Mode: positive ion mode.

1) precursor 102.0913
56.0497[35] C3H6N+ (C2H6O lost);56.9650[20];57.0701[11] C4H9+ (CH3NO lost);59.0605[22];60.0445[70] C2H6NO+ (C3H6 lost);60.0809[12] C3H10N+ (C2H2O lost);74.0599[15] C3H8NO+ (C2H4 lost);79.0177[13];84.0806[17] C5H10N+ (H2O lost);102.0912[100] precursor
Annotation: Composition C5H12NO+; not identified further. Estimated probability 1.00. Observed at 13 s.

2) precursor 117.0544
55.0545[35] C4H7+ (CH2O3 lost);57.0337[27] C3H5O+ (C2H4O2 lost);69.0335[41] C4H5O+ (CH4O2 lost);71.0491[54] C4H7O+ (CH2O2 lost);73.0283[32] C3H5O2+ (C2H4O lost);75.0439[48] C3H7O2+ (C2H2O lost);87.0439[23] C4H7O2+ (CH2O lost);89.0595[100] C4H9O2+ (CO lost);99.0439[39] C5H7O2+ (H2O lost);117.0545[26] precursor
Annotation: Ion C5H9O3+, likely [M+H]+ of C5H8O3; structure open. Estimated probability 0.90. Observed at 7 s.
Ranked candidates for C5H8O3 [M+H]+: 2-(hydroxymethyl)-2,3-dihydrofuran-3-ol, OCC1OC=CC1O: 0.08; 3,7-dioxabicyclo[4.1.0]heptan-5-ol, OC1COCC2OC12: 0.04; something else: 0.88

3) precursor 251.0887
59.0494[25] C3H7O+;73.0285[10] C3H5O2+;81.0699[11] C6H9+;95.0492[9] C6H7O+;99.0441[12] C5H7O2+;109.0647[10] C7H9O+;209.0782[15] C9H14NaO4+ (C2H2O lost);233.0796[10];233.1166[10];251.0890[100] precursor
Annotation: Composition C11H16NaO5+; not identified further. Another ion of the same compound would help confirm this. Estimated probability 0.97. Observed at 64 s.

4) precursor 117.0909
55.0545[28] C4H7+ (C2H6O2 lost);57.0337[28] C3H5O+ (C3H8O lost);69.0334[32] C4H5O+ (C2H8O lost);71.0491[63] C4H7O+ (C2H6O lost);73.0283[32] C3H5O2+ (C3H8 lost);75.0440[52] C3H7O2+ (C3H6 lost);87.0439[22] C4H7O2+ (C2H6 lost);89.0595[100] C4H9O2+ (C2H4 lost);99.0439[35];117.0908[36] precursor
Annotation: Ion C6H13O2+, likely [M+H]+ of C6H12O2; structure open. Estimated probability 0.94. Observed at 8 s.
Ranked candidates for C6H12O2 [M+H]+: hexanoate, CCCCCC(=O)O: 0.36; 2-Methylvaleric Acid, CCCC(C)C(=O)O: 0.11; 4-Methylvaleric acid, CC(C)CCC(=O)O: 0.05; 2-ethylbutyric acid, CCC(CC)C(=O)O: 0.04; something else: 0.44

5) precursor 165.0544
81.0698[10] C6H9+ (C3O3 lost);95.0854[14];105.0334[100] C7H5O+ (C2H4O2 lost);109.1011[14];119.0854[8];133.0283[12] C8H5O2+ (CH4O lost);137.0596[14] C8H9O2+ (CO lost);137.0959[7];147.0802[8];165.0544[16] precursor
Annotation: Composition C9H9O3+; not identified further. Estimated probability 1.00. Observed at 9 s.

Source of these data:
Source given for the study: built environment
Instrument: Q Exactive
Extract: 50% ethanol
Method: C18 positive ESI Q Exactive Plus
Project: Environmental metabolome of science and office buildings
